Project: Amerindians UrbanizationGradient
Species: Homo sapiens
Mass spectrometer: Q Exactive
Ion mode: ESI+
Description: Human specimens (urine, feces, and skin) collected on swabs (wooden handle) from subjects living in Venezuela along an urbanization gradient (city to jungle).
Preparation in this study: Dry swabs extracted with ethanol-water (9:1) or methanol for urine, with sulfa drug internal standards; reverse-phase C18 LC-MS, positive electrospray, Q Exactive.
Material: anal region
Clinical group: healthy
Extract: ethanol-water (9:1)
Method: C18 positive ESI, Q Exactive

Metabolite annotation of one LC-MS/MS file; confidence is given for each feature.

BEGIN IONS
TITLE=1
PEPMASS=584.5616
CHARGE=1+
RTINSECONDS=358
57.0704 249 C4H9+
60.0449 378 C2H6NO+
67.0546 200 C5H7+
69.0702 273 C5H9+
71.0859 195 C5H11+
81.0701 373 C6H9+
83.0857 301 C6H11+
95.0856 445 C7H11+
97.1013 296 C7H13+
109.1012 246 C8H13+
123.1169 132 C9H15+
265.2523 233 C18H33O+
268.2634 139 C17H34NO+
280.2995 437 C19H38N+
298.3099 673 C19H40NO+
548.5406 272 C36H70NO2+ (loss of 2 H2O)
566.5510 999 C36H72NO3+ (loss of H2O)
567.5544 148
END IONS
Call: C36H74NO4+; most likely C36H73NO4 as [M+H]+. No structure assigned. Likely class: Sphingolipids.

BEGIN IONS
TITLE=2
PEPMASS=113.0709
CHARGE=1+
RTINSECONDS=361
54.0344 124 C3H4N+ (loss of C2H5NO)
70.0655 57 C4H8N+ (loss of HNCO)
71.0607 120 C3H7N2+ (loss of C2H2O)
83.0606 999 C4H7N2+ (loss of CH2O)
95.0604 50 C5H7N2+ (loss of H2O)
96.0806 30
113.0710 87 C5H9N2O+ precursor
END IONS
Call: The ion is C5H9N2O+.
Possible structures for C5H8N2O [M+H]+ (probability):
  2H-pyrimidin-1-ylmethanol, OCN1C=CC=NC1, p=24%
  N#CCCN1COC1 (in silico), p=3%
  none of these, p=73%

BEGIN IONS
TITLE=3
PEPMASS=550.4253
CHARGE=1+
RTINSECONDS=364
57.0704 37
67.0546 39
69.0704 32
81.0701 69 C6H9+
83.0857 32
95.0856 79 C7H11+
97.1013 34
107.0855 30
109.1013 44 C8H13+
121.1012 34
133.0285 42 C8H5O2+
137.0596 43 C8H9O2+
165.0780 39
252.2686 105 C17H34N+
264.2684 999 C18H34N+
282.2787 105 C18H36NO+
532.5085 84
550.4257 435 C36H56NO3+ precursor
END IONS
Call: C36H56NO3+; most likely C36H55NO3 as [M+H]+. No structure assigned.

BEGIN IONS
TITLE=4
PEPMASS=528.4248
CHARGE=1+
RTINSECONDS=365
57.0704 67 C4H9+
71.0859 83 C5H11+
81.0701 592 C6H9+
95.0856 92 C7H11+
99.0442 92 C5H7O2+
101.0598 227 C5H9O2+
107.0857 78 C8H11+
119.0858 74 C9H11+
121.1014 71
129.0549 103 C6H9O3+
149.0961 225 C10H13O+
163.1118 186 C11H15O+
167.1068 529 C10H15O2+
181.1228 88 C11H17O2+
191.1069 285 C12H15O2+
209.1174 999 C12H17O3+
227.1277 164 C12H19O4+
493.3882 136 C30H53O5+ (loss of H2O + NH3)
END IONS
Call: C30H58NO6+; most likely C30H54O6 as [M+NH4]+. No structure assigned.

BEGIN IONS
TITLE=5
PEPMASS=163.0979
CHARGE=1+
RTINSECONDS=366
54.0344 598 C3H4N+
80.0371 39
81.0449 466 C4H5N2+ (loss of C4H6N2)
81.0700 38
82.0527 345
93.0700 89
95.0603 128 C5H7N2+ (loss of C3H4N2)
97.0762 104 C5H9N2+ (loss of C3H2N2)
107.0857 129
120.0556 44 C6H6N3+ (loss of C2H5N)
121.0633 119 C6H7N3+•
121.0761 48 C7H9N2+ (loss of CH2N2)
121.1017 67
122.0714 999 C6H8N3+ (loss of C2H3N)
123.0793 327 C6H9N3+•
136.0869 308 C7H10N3+ (loss of HCN)
140.0818 141
163.0982 823 C8H11N4+ precursor
END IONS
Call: The ion is C8H11N4+.

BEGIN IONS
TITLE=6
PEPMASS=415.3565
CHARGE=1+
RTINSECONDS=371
57.0703 61 C4H9+
67.0546 61 C5H7+
69.0703 76 C5H9+
71.0859 73 C5H11+
81.0701 199 C6H9+
83.0856 66 C6H11+
95.0856 199 C7H11+
97.1013 92 C7H13+
107.0856 161 C8H11+
109.1014 112 C8H13+
119.0856 317 C9H11+
123.1167 67 C9H15+
135.1168 75 C10H15+
151.0755 77 C9H11O2+
159.1174 66 C12H15+
175.1118 72 C12H15O+
397.3472 116 C28H45O+ (loss of H2O)
415.3571 999 C28H47O2+ precursor
END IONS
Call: The ion is C28H47O2+. Likely class: Steroids and steroid derivatives.

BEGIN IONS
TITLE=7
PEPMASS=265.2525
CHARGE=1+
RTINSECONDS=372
55.0547 150 C4H7+
57.0703 186 C4H9+
67.0547 102 C5H7+
69.0702 410 C5H9+
81.0701 501 C6H9+
83.0858 428 C6H11+
93.0700 171 C7H9+
95.0855 447 C7H11+
97.1013 334 C7H13+
107.0857 66 C8H11+
109.1014 316 C8H13+
111.1167 168 C8H15+
121.1012 456
123.1168 75 C9H15+
135.1169 309 C10H15+
149.1325 175 C11H17+
247.2428 304 C18H31+ (loss of H2O)
265.2521 999 C18H33O+ precursor
END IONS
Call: The ion is C18H33O+. Likely class: Fatty Acyls. Possibly formed in the source.

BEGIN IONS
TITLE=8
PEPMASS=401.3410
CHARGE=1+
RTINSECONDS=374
57.0704 123 C4H9+
69.0702 120 C5H9+
71.0859 150 C5H11+
81.0701 338 C6H9+
83.0856 76 C6H11+
85.1013 131 C6H13+
93.0699 98 C7H9+
95.0856 241 C7H11+
107.0855 146 C8H11+
109.1012 134 C8H13+
111.1168 69 C8H15+
121.1012 225
135.1168 681 C10H15+
149.1325 161 C11H17+
163.1482 255 C12H19+
177.1637 158 C13H21+
275.2730 618 C20H35+
401.3414 999 C27H45O2+ precursor
END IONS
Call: The ion is C27H45O2+.

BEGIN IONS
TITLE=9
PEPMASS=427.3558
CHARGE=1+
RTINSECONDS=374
55.0548 127 C4H7+
57.0703 148 C4H9+
69.0703 331 C5H9+
81.0700 308 C6H9+
83.0858 536 C6H11+
95.0856 427 C7H11+
97.1012 170 C7H13+
107.0852 188 C8H11+
109.1012 257 C8H13+
121.1008 202
123.1168 69 C9H15+
133.1010 125
135.1169 77 C10H15+
137.1323 79 C10H17+
149.1328 120 C11H17+
161.1329 66 C12H17+
409.3461 192 C29H45O+ (loss of H2O)
427.3570 999 C29H47O2+ precursor
END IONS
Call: C29H47O2+; most likely C29H46O2 as [M+H]+. No structure assigned.
Possible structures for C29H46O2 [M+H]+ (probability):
  6-Hydroxystigmasta-4,22-dien-3-one, CCC(C=CC(C)C1CCC2C3CC(O)C4=CC(=O)CCC4(C)C3CCC12C)C(C)C, p=10%
  7-Oxostigmasterol, CCC(C=CC(C)C1CCC2C3C(=O)C=C4CC(O)CCC4(C)C3CCC12C)C(C)C, p=10%
  CCC(C=CC(C)C1CCC2C3CC(=O)C4CC5OC5CC4(C)C3CCC12C)C(C)C, p=7%
  CCC(C=CC(C)C1CCC2C3CC=C4CC(O)CC(=O)C4(C)C3CCC12C)C(C)C, p=4%
  none of these, p=69%

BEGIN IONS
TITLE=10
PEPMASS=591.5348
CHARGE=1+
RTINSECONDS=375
57.0704 440 C4H9+
69.0702 833 C5H9+
81.0701 838 C6H9+
83.0857 802 C6H11+
95.0855 999 C7H11+
97.1013 717 C7H13+
107.0856 511 C8H11+
109.1013 802 C8H13+
121.1012 806
123.1167 393 C9H15+
135.1168 679 C10H15+
149.1325 607 C11H17+
245.2261 680 C18H29+
247.2419 687 C18H31+
263.2369 455 C18H31O+
265.2524 809 C18H33O+
269.2472 527 C17H33O2+
311.2937 464 C20H39O2+
END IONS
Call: The ion is C38H71O4+.

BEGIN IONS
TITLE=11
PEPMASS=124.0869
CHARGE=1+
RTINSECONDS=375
54.0344 61 C3H4N+ (loss of C3H6N2)
56.0500 86 C3H6N+ (loss of C3H4N2)
68.0498 19 C4H6N+ (loss of C2H4N2)
80.0496 9
81.0449 348 C4H5N2+ (loss of C2H5N)
81.0699 15
82.0527 414
83.0605 340 C4H7N2+ (loss of C2H3N)
84.0445 19
84.0639 9
95.0604 32 C5H7N2+ (loss of CH3N)
96.0682 52
97.0761 27 C5H9N2+ (loss of HCN)
107.0603 36 C6H7N2+ (loss of NH3)
124.0870 999 C6H10N3+ precursor
END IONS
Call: The ion is C6H10N3+.

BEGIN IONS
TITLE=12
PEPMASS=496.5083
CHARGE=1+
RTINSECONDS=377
55.0548 50 C4H7+
57.0704 102 C4H9+
69.0702 90 C5H9+
70.0654 291 C4H8N+
71.0858 91 C5H11+
81.0701 69 C6H9+
83.0856 138 C6H11+
95.0855 94 C7H11+
97.1012 89 C7H13+
109.1013 61 C8H13+
112.0871 150
240.2685 999 C16H34N+
254.2846 111 C17H36N+
258.2790 151 C16H36NO+
268.3001 58 C18H38N+
478.4979 296 C32H64NO+ (loss of H2O)
479.5020 51
496.5141 112 C32H66NO2+ precursor
END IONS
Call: C32H66NO2+; most likely C32H65NO2 as [M+H]+. No structure assigned.

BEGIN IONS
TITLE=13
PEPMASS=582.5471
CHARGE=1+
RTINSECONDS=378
57.0704 319 C4H9+
67.0546 396 C5H7+
69.0702 566 C5H9+
81.0700 993 C6H9+
83.0857 749 C6H11+
95.0856 999 C7H11+
97.1013 508 C7H13+
109.1011 588 C8H13+
121.1013 363
123.1169 309 C9H15+
133.1010 347
135.1166 367 C10H15+
245.2261 844 C18H29+
263.2367 750 C18H31O+
264.2688 324 C18H34N+
266.2837 326 C18H36N+
522.5248 720 C34H68NO2+ (loss of C2H4O2)
564.5352 320 C36H70NO3+ (loss of H2O)
END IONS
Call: The ion is C36H72NO4+. Likely class: Fatty Acyls.

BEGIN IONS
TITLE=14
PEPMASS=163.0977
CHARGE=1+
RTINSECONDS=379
54.0344 638 C3H4N+
68.0499 27
80.0371 79
81.0449 516 C4H5N2+ (loss of C4H6N2)
82.0528 368
95.0606 109 C5H7N2+ (loss of C3H4N2)
97.0762 74 C5H9N2+ (loss of C3H2N2)
98.0714 32
107.0855 25
121.0640 135 C6H7N3+•
121.0763 57 C7H9N2+ (loss of CH2N2)
121.1010 24
122.0713 999 C6H8N3+ (loss of C2H3N)
123.0793 267 C6H9N3+•
131.0487 23
136.0870 349 C7H10N3+ (loss of HCN)
140.0818 179
163.0979 788 C8H11N4+ precursor
END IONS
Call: The ion is C8H11N4+.

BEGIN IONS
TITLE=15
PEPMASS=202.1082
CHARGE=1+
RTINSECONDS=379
79.0293 20
93.0447 52 C5H5N2+
119.0601 21
120.0557 158 C6H6N3+ (loss of C4H6N2)
121.0635 49
134.0711 25
161.0824 999 C8H9N4+ (loss of C2H3N)
179.0927 122
202.1085 86 C10H12N5+ precursor
END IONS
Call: The ion is C10H12N5+.

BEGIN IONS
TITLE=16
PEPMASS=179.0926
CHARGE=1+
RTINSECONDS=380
58.0656 31
68.0498 31
91.0544 36
95.0604 216 C5H7N2+ (loss of C3H4N2O)
96.0557 50 C4H6N3+ (loss of C4H5NO)
97.0396 21
110.0713 48 C5H8N3+ (loss of C3H3NO)
119.0493 87
120.0559 61 C6H6N3+ (loss of C2H5NO)
122.0713 20
136.0875 21
137.0822 999 C6H9N4+ (loss of C2H2O)
138.0663 30
147.0443 30
161.0821 37
179.0929 199 C8H11N4O+ precursor
END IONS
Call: The ion is C8H11N4O+.

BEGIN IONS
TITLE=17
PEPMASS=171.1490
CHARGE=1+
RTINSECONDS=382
55.0547 110 C4H7+
59.0610 17
72.0447 504 C3H6NO+ (loss of C6H13N)
83.0857 176 C6H11+ (loss of C3H8N2O)
89.0710 743 C3H9N2O+ (loss of C6H10)
97.1012 20
107.0856 15
111.0804 20
125.0967 21
171.1493 999 C9H19N2O+ precursor
END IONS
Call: C9H19N2O+; most likely C9H18N2O as [M+H]+. No structure assigned.
Possible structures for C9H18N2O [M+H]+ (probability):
  3-Cyclohexyl-1,1-dimethylurea, CN(C)C(=O)NC1CCCCC1, p=28%
  none of these, p=72%

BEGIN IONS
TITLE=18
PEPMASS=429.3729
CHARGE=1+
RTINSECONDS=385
57.0705 153 C4H9+
69.0702 147 C5H9+
71.0860 69 C5H11+
81.0701 266 C6H9+
83.0857 73 C6H11+
85.1012 66 C6H13+
95.0858 244 C7H11+
107.0856 55 C8H11+
109.1015 158 C8H13+
133.1013 65
135.1167 60 C10H15+
145.1021 51 C11H13+
149.1323 60 C11H17+
163.1122 208 C11H15O+
165.0912 662 C10H13O2+
175.1118 77 C12H15O+
411.3605 78 C29H47O+ (loss of H2O)
429.3733 999 C29H49O2+ precursor
END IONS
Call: The ion is C29H49O2+. Likely class: Steroids and steroid derivatives.

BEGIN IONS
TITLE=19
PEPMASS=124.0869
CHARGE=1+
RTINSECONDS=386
54.0344 64 C3H4N+ (loss of C3H6N2)
56.0500 66 C3H6N+ (loss of C3H4N2)
68.0499 18 C4H6N+ (loss of C2H4N2)
80.0497 11
81.0449 386 C4H5N2+ (loss of C2H5N)
82.0527 400
83.0605 309 C4H7N2+ (loss of C2H3N)
84.0445 15
95.0604 28 C5H7N2+ (loss of CH3N)
96.0682 49
97.0762 22 C5H9N2+ (loss of HCN)
107.0604 30 C6H7N2+ (loss of NH3)
124.0869 999 C6H10N3+ precursor
END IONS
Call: The ion is C6H10N3+.

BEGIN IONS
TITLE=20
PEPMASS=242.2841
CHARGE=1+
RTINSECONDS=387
54.9394 11
57.0704 339 C4H9+
71.0858 293 C5H11+
81.0700 15
85.1012 168 C6H13+
95.0856 16
107.0854 20
114.9562 73
132.9667 28
161.0818 95
178.9595 164
179.0923 34
196.9697 19
201.9760 28
202.1087 163
220.1191 109
242.2843 999 C16H36N+ precursor
END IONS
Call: The ion is C16H36N+. Possibly formed in the source.
